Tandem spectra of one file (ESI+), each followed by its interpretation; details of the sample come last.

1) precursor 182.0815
(91.055, 100) "C7H7+ benzyl/tropylium"
(95.049, 45) "C6H7O+ (*c1ccc(O)cc1)"
(103.054, 5) "C8H7+ loss of CH5NO3"
(107.049, 24) "C7H7O+ hydroxybenzyl"
(109.066, 6)
(118.065, 8) "C8H8N+ loss of CH2O2 + H2O"
(119.049, 79) "C8H7O+ loss of CH5NO2"
(123.044, 52) "C7H7O2+ loss of C2H5NO"
(136.076, 71) "C8H10NO+ tyrosine immonium"
(147.044, 6) "C9H7O2+ loss of H2O + NH3"
Neutral formula C9H11NO3 ([M+H]+); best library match Tyrosine, SMILES c1(O)ccc(CC(N)C(=O)O)cc1. Eluted at 0.3 min.

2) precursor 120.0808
(77.039, 9) "C6H5+ loss of C2H5N"
(91.055, 42) "C7H7+ loss of CH3N"
(92.057, 5)
(95.049, 6)
(102.047, 12) "C8H6+•"
(103.055, 100) "C8H7+ loss of NH3"
(104.057, 12)
(105.045, 17)
(118.066, 10)
(120.081, 18) "C8H10N+ (precursor)"
Composition C8H10N+; not identified further. Estimated probability 1.00. Eluted at 0.5 min.

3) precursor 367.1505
(130.064, 38) "C9H8N+ indolylmethyl (quinolinium)"
(144.081, 41) "C10H10N+"
(146.060, 88) "C9H8NO+"
(156.081, 41) "C11H10N+"
(168.081, 19) "C12H10N+"
(183.090, 18) "C12H11N2+"
(188.071, 100) "C11H10NO2+"
(218.067, 17) "C8H12NO6+"
(229.098, 30) "C13H13N2O2+"
(332.114, 18) "C17H18NO6+ loss of H2O + NH3"
1-beta-D-Glucopyranosyl-L-tryptophan, C17H22N2O7, [M+H]+, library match (level 2). SMILES NC(Cc1cn(C2OC(CO)C(O)C(O)C2O)c2ccccc12)C(=O)O. Eluted at 0.8 min.

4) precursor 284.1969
(81.046, 28)
(95.061, 18) "C5H7N2+"
(107.061, 25) "C6H7N2+"
(124.087, 77) "C6H10N3+"
(125.071, 65) "C6H9N2O+"
(142.097, 61) "C6H12N3O+"
(248.176, 15) "C14H22N3O+ loss of 2 H2O"
(266.186, 100) "C14H24N3O2+ loss of H2O"
(267.188, 7)
(284.197, 15) "C14H26N3O3+ (precursor)"
Ion C14H26N3O3+, likely [M+H]+ of C14H25N3O3; structure open. Estimated probability 0.99. Eluted at 0.8 min.
Structure candidates for C14H25N3O3 [M+H]+, most likely first: CCCCCC(O)CC(=O)NC(CO)Cc1cnc[nH]1 (in silico) 0.07; CCC(O)CCCCC(=O)NC(CO)Cc1cnc[nH]1 (in silico) 0.03; O=C(CCCCCCCO)NC(CO)Cc1cnc[nH]1 (in silico) 0.03; other 0.87

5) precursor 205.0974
(115.054, 24) "C9H7+ loss of C2H6N2O2"
(117.058, 17)
(118.065, 100) "C8H8N+ (*c1c[nH]c2ccccc12)"
(130.065, 20) "C9H8N+ indolylmethyl (quinolinium)"
(132.081, 31) "C9H10N+ (*Cc1c[nH]c2ccccc12)"
(142.065, 26) "C10H8N+ loss of CH5NO2"
(143.073, 55) "C10H9N+•"
(144.080, 43) "C10H10N+ loss of CH3NO2"
(146.060, 85) "C9H8NO+ loss of C2H5NO"
(170.060, 17) "C11H8NO+ loss of H2O + NH3"
Tryptophan, C11H12N2O2, [M+H]+, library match (level 2). SMILES NC(Cc1c[nH]c2ccccc12)C(=O)O. Class: Organoheterocyclic compounds / Indoles and derivatives. Eluted at 0.9 min.

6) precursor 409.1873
(118.065, 3)
(132.081, 3)
(144.081, 7) "C10H10N+"
(146.060, 30) "C9H8NO+"
(147.064, 3)
(159.092, 7) "C10H11N2+"
(170.061, 3)
(188.071, 100) "C11H10NO2+"
(189.075, 12)
(205.097, 21) "C11H13N2O2+"
Composition C22H25N4O4+; not identified further. Likely class: Indoles and derivatives. Estimated probability 0.99. Eluted at 0.9 min.
Structure candidates for C11H12N2O2 [2M+H]+, most likely first: Tryptophan, NC(Cc1c[nH]c2ccccc12)C(=O)O 0.30; other 0.70

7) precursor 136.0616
(91.055, 4)
(92.024, 17) "C4H2N3+ loss of CH4N2"
(94.040, 5) "C4H4N3+ loss of CH2N2"
(119.036, 100) "C5H3N4+ loss of NH3"
(120.039, 13)
(136.062, 57) "C5H6N5+ (precursor)"
Composition C5H6N5+; not identified further. Likely class: Imidazopyrimidines. Estimated probability 1.00. Eluted at 1.0 min.

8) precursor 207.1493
(72.082, 7)
(91.054, 100) "C7H7+"
(92.058, 6)
(118.064, 10) "C8H8N+ loss of C4H11NO"
(120.080, 9) "C8H10N+ loss of C4H9NO"
(130.066, 4) "C9H8N+ loss of C3H11NO"
(136.077, 8)
(143.072, 4)
(146.062, 4)
(190.123, 44) "C12H16NO+ loss of NH3"
Ion C12H19N2O+, likely [M+H]+ of C12H18N2O; structure open. Likely class: Benzene and substituted derivatives. Estimated probability 1.00. Eluted at 1.0 min.
Structure candidates for C12H18N2O [M+H]+, most likely first: N-(4-aminobutyl)-2-phenylacetamide, NCCCCNC(=O)Cc1ccccc1 (in silico) 0.21; other 0.79

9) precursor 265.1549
(86.098, 6)
(117.034, 27) "C8H5O+"
(130.067, 7)
(134.036, 8)
(137.061, 6)
(145.028, 100) "C9H5O2+"
(146.032, 9)
(149.059, 28) "C9H9O2+"
(150.062, 5)
(177.055, 91) "C10H9O3+ loss of C4H12N2"
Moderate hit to Feruloylputrescine, COc1cc(C=CC(=O)NCCCCN)ccc1O; C14H20N2O3 as [M+H]+. The formula is firmer than the structure. Compound class: Cinnamic acids and derivatives. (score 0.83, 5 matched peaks). Eluted at 1.0 min.

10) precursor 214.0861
(128.052, 3)
(130.066, 6)
(143.073, 4)
(144.080, 10) "C10H10N+ loss of C3H2O2"
(154.065, 32) "C11H8N+ loss of C2H4O2"
(155.067, 4)
(167.072, 38)
(168.081, 100) "C12H10N+ loss of CH2O2"
(169.087, 25)
(196.078, 8)
Composition C13H12NO2+; not identified further. This ion alone may not settle the call. Estimated probability 0.93. Eluted at 1.8 min.

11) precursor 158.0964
(91.054, 4) "C7H7+ loss of C4H5N"
(115.054, 21) "C9H7+ loss of C2H5N"
(116.061, 7)
(117.057, 11) "C8H7N+•"
(130.065, 9) "C9H8N+ loss of C2H4"
(142.065, 12) "C10H8N+ loss of CH4"
(143.073, 100) "C10H9N+•"
(144.076, 9)
(156.081, 11)
(158.095, 14) "C11H12N+ (precursor)"
Composition C11H12N+; not identified further. Possibly formed in the source. Estimated probability 1.00. Eluted at 1.8 min.

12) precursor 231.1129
(130.065, 20) "C9H8N+ indolylmethyl (quinolinium)"
(143.073, 59) "C10H9N+•"
(144.080, 11)
(146.060, 9) "C9H8NO+ loss of C4H7NO"
(154.065, 14) "C11H8N+ loss of C2H7NO2"
(156.081, 16) "C11H10N+ loss of C2H5NO2"
(157.089, 12) "C11H11N+•"
(158.097, 100) "C11H12N+ loss of C2H3NO2"
(159.099, 7)
(168.081, 33) "C12H10N+ loss of CH5NO2"
Level 2: Tetrahydroharman-3-carboxylic acid | C13H14N2O2 | [M+H]+ | c1cccc2[nH]c3c(c12)CC(C(=O)O)NC3C Isomers are not excluded. Eluted at 1.9 min.

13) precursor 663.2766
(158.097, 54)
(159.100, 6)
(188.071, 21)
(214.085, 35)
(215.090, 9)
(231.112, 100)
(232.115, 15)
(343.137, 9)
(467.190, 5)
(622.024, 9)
Unassigned. Eluted at 1.9 min.

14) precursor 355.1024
(117.033, 10) "C8H5O+"
(135.043, 16) "C8H7O2+"
(145.028, 16) "C9H5O2+"
(163.039, 100) "C9H7O3+"
(164.042, 6)
(177.056, 9)
Neutral formula C16H18O9 ([M+H]+); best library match Chlorogenic Acid, SMILES O=C(C=Cc1ccc(O)c(O)c1)OC1CC(O)(C(=O)O)CC(O)C1O. The isomer Cryptochlorogenic acid (O=C(C=Cc1ccc(O)c(O)c1)OC1C(O)CC(O)(C(=O)O)CC1O) fits about as well. Eluted at 2.0 min.

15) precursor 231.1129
(130.065, 21) "C9H8N+ indolylmethyl (quinolinium)"
(143.073, 56) "C10H9N+•"
(144.079, 12)
(146.060, 10) "C9H8NO+ loss of C4H7NO"
(154.065, 12) "C11H8N+ loss of C2H7NO2"
(156.080, 15) "C11H10N+ loss of C2H5NO2"
(157.089, 11) "C11H11N+•"
(158.097, 100) "C11H12N+ loss of C2H3NO2"
(159.099, 7)
(168.081, 35) "C12H10N+ loss of CH5NO2"
C13H14N2O2, seen as [M+H]+. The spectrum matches Tetrahydroharman-3-carboxylic acid, CC1NC(C(=O)O)Cc2c1[nH]c1ccccc21 (MSI level 2). Eluted at 2.6 min.

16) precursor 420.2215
(70.066, 4)
(97.102, 4) "C7H13+"
(116.070, 100) "C5H10NO2+"
(117.073, 5)
(125.095, 5)
(212.165, 8) "C12H22NO2+"
(240.159, 38) "C13H22NO3+"
(241.165, 3)
(258.168, 63) "C13H24NO4+"
(259.174, 7)
Ion C19H34NO9+, likely [M+H]+ of C19H33NO9; structure open. Likely class: Fatty Acyls. Estimated probability 0.91. Eluted at 3.6 min.

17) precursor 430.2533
(81.045, 4) "C4H5N2+"
(107.060, 3)
(124.086, 17) "C6H10N3+"
(125.071, 17) "C6H9N2O+"
(142.096, 30)
(250.191, 100) "C14H24N3O+"
(251.194, 18)
(268.201, 77) "C14H26N3O2+"
(269.203, 12)
(430.255, 8) "C20H36N3O7+ (precursor)"
Ion C20H36N3O7+, likely [M+H]+ of C20H35N3O7; structure open. Likely class: Fatty Acyls. Estimated probability 0.99. Eluted at 3.7 min.
Structure candidates for C20H35N3O7 [M+H]+, most likely first: CCCCCCCC(=O)NC(COC1OC(CO)C(O)C(O)C1O)Cc1cnc[nH]1 (in silico) 0.22; other 0.78

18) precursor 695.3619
(221.127, 2) "C12H17N2O2+"
(222.111, 39) "C12H16NO3+"
(223.114, 6)
(293.185, 20) "C16H25N2O3+"
(294.188, 4)
(457.232, 4) "C25H33N2O6+"
(513.305, 2)
(531.316, 4) "C28H43N4O6+"
(532.319, 2)
(695.362, 100) "C37H51N4O9+ (precursor)"
Ion C37H51N4O9+, likely [M+H]+ of C37H50N4O9; structure open. Likely class: Phenols. Estimated probability 0.99. Eluted at 3.7 min.
Structure candidates for C37H50N4O9 [M+H]+, most likely first: NCCCN(CCCCN(CCCNC(=O)CCc1ccc(O)c(O)c1)C(=O)CCc1ccc(O)c(O)c1)C(=O)CCc1ccc(O)c(O)c1 0.19; O=C(CCc1ccc(O)c(O)c1)NCCCNCCCCN(CCCNC(=O)CCc1ccc(O)c(O)c1)C(=O)CCc1ccc(O)c(O)c1 (in silico) 0.19; other 0.62

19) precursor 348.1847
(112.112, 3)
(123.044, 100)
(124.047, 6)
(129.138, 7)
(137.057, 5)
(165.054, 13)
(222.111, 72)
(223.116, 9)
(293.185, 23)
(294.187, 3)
No confident match or formula. Eluted at 3.7 min.

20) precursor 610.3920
(273.219, 4)
(303.049, 21) "C15H11O7+"
(385.184, 4)
(429.322, 6) "C24H45O6+"
(430.329, 32) "C27H44NO3+"
(431.335, 11)
(592.382, 100) "C33H54NO8+ loss of H2O"
(593.385, 37)
(594.387, 7)
(610.392, 9) "C33H56NO9+ (precursor)"
Ion C33H56NO9+, likely [M+H]+ of C33H55NO9; structure open. Likely class: Steroids and steroid derivatives. Estimated probability 0.96. Eluted at 3.8 min.

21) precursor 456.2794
(86.097, 20) "C5H12N+"
(141.099, 12)
(145.049, 10) "C6H9O4+"
(155.116, 29)
(183.112, 21) "C9H15N2O2+"
(200.139, 100) "C9H18N3O2+"
(201.142, 15)
(228.136, 25)
(282.181, 13) "C14H24N3O3+"
(341.218, 12) "C16H29N4O4+"
Ion C21H38N5O6+, likely [M+H]+ of C21H37N5O6; structure open. Estimated probability 0.97. Eluted at 3.8 min.
Structure candidates for C21H37N5O6 [M+H]+, most likely first: CC(C)CC(NC(=O)C(N)CC(N)=O)C(=O)NC(CC(C)C)C(=O)N1CCCC1C(=O)O (in silico) 0.05; CCC(C)C(NC(=O)C(N)CC(N)=O)C(=O)NC(CC(C)C)C(=O)N1CCCC1C(=O)O (in silico) 0.04; CCC(C)C(NC(=O)C(CC(C)C)NC(=O)C(N)CC(N)=O)C(=O)N1CCCC1C(=O)O (in silico) 0.03; other 0.88

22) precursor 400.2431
(95.060, 26) "C5H7N2+"
(112.086, 37) "C5H10N3+"
(113.090, 2)
(220.180, 8) "C13H22N3+"
(238.190, 100) "C13H24N3O+"
(239.194, 14)
(400.242, 5) "C19H34N3O6+ (precursor)"
Ion C19H34N3O6+, likely [M+H]+ of C19H33N3O6; structure open. Estimated probability 0.93. Eluted at 3.9 min.
Structure candidates for C19H33N3O6 [M+H]+, most likely first: CCCCCCCC(=O)NCCc1cncn1C1OC(CO)C(O)C(O)C1O (in silico) 0.18; other 0.82

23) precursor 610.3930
(161.132, 6) "C12H17+"
(255.210, 25) "C19H27+"
(256.212, 6)
(435.273, 14) "C25H39O6+"
(436.275, 4)
(545.345, 5) "C32H49O7+ loss of CH7NO2"
(592.382, 100) "C33H54NO8+ loss of H2O"
(593.387, 41)
(594.388, 8)
(610.393, 30) "C33H56NO9+ (precursor)"
Ion C33H56NO9+, likely [M+H]+ of C33H55NO9; structure open. Estimated probability 0.95. Eluted at 4.1 min.
Structure candidates for C33H55NO9 [M+H]+, most likely first: CC1C2C(CC3C4CCC5CC(OC6OC(CO)C(O)C(O)C6O)CCC5(C)C4CCC32C)OC12NCC(CO)CC2O (in silico) 0.18; other 0.82

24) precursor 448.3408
(86.096, 9) "C5H12N+"
(145.100, 8)
(161.131, 23)
(173.133, 8) "C13H17+"
(185.130, 8)
(255.209, 11) "C19H27+"
(273.220, 49) "C19H29O+"
(430.330, 100) "C27H44NO3+ loss of H2O"
(431.334, 30)
(448.343, 19) "C27H46NO4+ (precursor)"
Composition C27H46NO4+; not identified further. Estimated probability 1.00. Eluted at 4.1 min.

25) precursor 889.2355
(147.043, 35)
(148.047, 6)
(159.084, 4)
(167.031, 8)
(187.077, 5)
(215.070, 6) "C13H11O3+"
(261.075, 22) "C14H13O5+"
(279.084, 5)
(303.048, 100) "C15H11O7+"
(304.050, 12)
Composition C41H45O22+; not identified further. Likely class: Flavonoids. Estimated probability 0.99. Eluted at 4.2 min.

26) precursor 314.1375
(93.070, 8) "C7H9+"
(103.055, 9) "C8H7+"
(117.034, 21) "C8H5O+"
(121.064, 68) "C8H9O+ (*CCc1ccc(O)cc1)"
(122.067, 5)
(145.028, 82) "C9H5O2+"
(146.031, 7)
(149.059, 21) "C9H9O2+ (*C=Cc1ccc(O)c(OC)c1)"
(177.054, 100) "C10H9O3+ feruloyl acylium"
(178.057, 6)
C18H19NO4, seen as [M+H]+. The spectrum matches feruloyltyramine, c1cc(O)ccc1CCNC(=O)C=Cc1ccc(O)c(OC)c1 (MSI level 2). Eluted at 4.4 min.

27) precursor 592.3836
(140.107, 61) "C8H14NO+"
(147.115, 21)
(161.132, 28) "C12H17+"
(255.210, 100) "C19H27+"
(256.212, 23)
(435.273, 53) "C25H39O6+"
(457.202, 24)
(574.373, 52) "C33H52NO7+ loss of H2O"
(589.348, 16)
(592.383, 39) "C33H54NO8+ (precursor)"
Ion C33H54NO8+, likely [M+H]+ of C33H53NO8; structure open. Likely class: Steroids and steroid derivatives. Estimated probability 0.90. Eluted at 4.4 min.
Structure candidates for C33H53NO8 [M+H]+, most likely first: CC1CNC2(OC3CC4C5CCC6CC(OC7OC(CO)C(O)C(O)C7O)CCC6(C)C5CCC4(C)C3C2C)C(=O)C1 (in silico) 0.11; CC1CN=C(C(C)C2CCC3C4CC(O)C5CC(OC6OC(CO)C(O)C(O)C6O)CCC5(C)C4CCC23C)CC1=O (in silico) 0.04; other 0.85

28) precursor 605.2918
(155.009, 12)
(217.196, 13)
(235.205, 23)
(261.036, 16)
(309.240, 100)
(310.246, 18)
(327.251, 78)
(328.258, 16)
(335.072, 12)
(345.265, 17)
Unassigned. Eluted at 4.4 min.

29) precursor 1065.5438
(145.049, 61) "C6H9O4+"
(163.060, 53) "C6H11O5+"
(255.210, 73) "C19H27+"
(273.220, 100) "C19H29O+"
(274.224, 21)
(325.112, 23) "C12H21O10+"
(417.334, 54) "C27H45O3+"
(435.273, 22) "C25H39O6+"
(903.491, 20) "C45H75O18+"
(1065.543, 42) "C51H85O23+ (precursor)"
Composition C51H85O23+; not identified further. Likely class: Steroids and steroid derivatives. Estimated probability 1.00. Eluted at 4.5 min.

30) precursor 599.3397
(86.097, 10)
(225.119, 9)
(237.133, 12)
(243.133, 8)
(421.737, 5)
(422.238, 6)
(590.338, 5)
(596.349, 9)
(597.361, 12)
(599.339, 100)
No confident match or formula. Eluted at 4.7 min.

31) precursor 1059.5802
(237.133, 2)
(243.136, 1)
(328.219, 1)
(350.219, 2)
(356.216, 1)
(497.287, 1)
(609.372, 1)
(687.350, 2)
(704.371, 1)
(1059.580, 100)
Unknown. Eluted at 4.9 min.

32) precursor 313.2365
(93.069, 14) "C7H9+"
(95.085, 18) "C7H11+"
(127.111, 13) "C8H15O+"
(133.100, 11) "C10H13+"
(135.117, 22) "C10H15+"
(141.127, 100) "C9H17O+"
(153.127, 22) "C10H17O+"
(163.112, 18) "C11H15O+"
(169.122, 17) "C10H17O2+"
(277.213, 16)
Composition C18H33O4+; not identified further. Estimated probability 1.00. Eluted at 5.6 min.

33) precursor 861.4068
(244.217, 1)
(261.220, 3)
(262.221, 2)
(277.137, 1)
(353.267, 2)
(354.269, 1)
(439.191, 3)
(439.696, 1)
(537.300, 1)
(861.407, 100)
No annotation. Eluted at 6.2 min.

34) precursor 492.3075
(86.096, 6) "C5H12N+"
(104.107, 23) "C5H14NO+"
(124.999, 11) "C2H6O4P+"
(184.073, 100) "C5H15NO4P+"
(185.076, 10)
(258.110, 3)
(309.241, 4) "C19H33O3+"
(437.195, 8)
(474.298, 4) "C24H45NO6P+ loss of H2O"
(492.306, 17) "C24H47NO7P+ (precursor)"
lysophosphatidylcholine; LPC 16:2; C24H46NO7P; [M+H]+. Double-bond position and branching are not determined. Eluted at 6.3 min.

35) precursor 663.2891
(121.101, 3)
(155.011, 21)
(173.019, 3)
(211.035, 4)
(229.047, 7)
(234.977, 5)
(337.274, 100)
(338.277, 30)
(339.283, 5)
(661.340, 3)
Not annotated. Eluted at 6.4 min.

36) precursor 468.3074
(86.096, 3)
(104.107, 19) "C5H14NO+"
(125.000, 6) "C2H6O4P+"
(184.073, 100) "C5H15NO4P+"
(185.077, 7)
(258.109, 3)
(285.243, 6) "C17H33O3+"
(450.298, 5) "C22H45NO6P+ loss of H2O"
(468.307, 15) "C22H47NO7P+ (precursor)"
LPC 14:0, C22H46NO7P, [M+H]+; lysophosphatidylcholine by its class-specific fragments. Branching and the place of the chain on the backbone are not determined. Eluted at 6.4 min.

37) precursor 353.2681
(81.071, 39) "C6H9+"
(93.070, 33) "C7H9+"
(95.085, 36) "C7H11+"
(107.086, 51) "C8H11+"
(109.100, 39) "C8H13+"
(121.101, 49) "C9H13+"
(135.117, 48) "C10H15+"
(145.101, 35) "C11H13+"
(149.132, 40) "C11H17+"
(261.220, 100) "C18H29O+ loss of C3H8O3"
Composition C21H37O4+; not identified further. Estimated probability 1.00. Eluted at 6.4 min.

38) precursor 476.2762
(95.085, 5) "C7H11+"
(98.985, 5) "H4O4P+"
(121.100, 6)
(147.117, 5) "C11H15+"
(261.221, 6) "C18H29O+"
(304.263, 24) "C20H34NO+"
(305.267, 6)
(306.278, 19) "C20H36NO+"
(335.257, 100) "C21H35O3+"
(336.261, 28)
Level 3: LPE 18:3 | C23H42NO7P | [M+H]+. Eluted at 6.4 min.

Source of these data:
Source given for the study: food metagenome
MS platform: maXis
Material: food and beverage
Method: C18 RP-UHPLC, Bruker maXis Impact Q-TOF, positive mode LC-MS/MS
Extract: ethanol
Data set: Global Foodomics dataset 3500
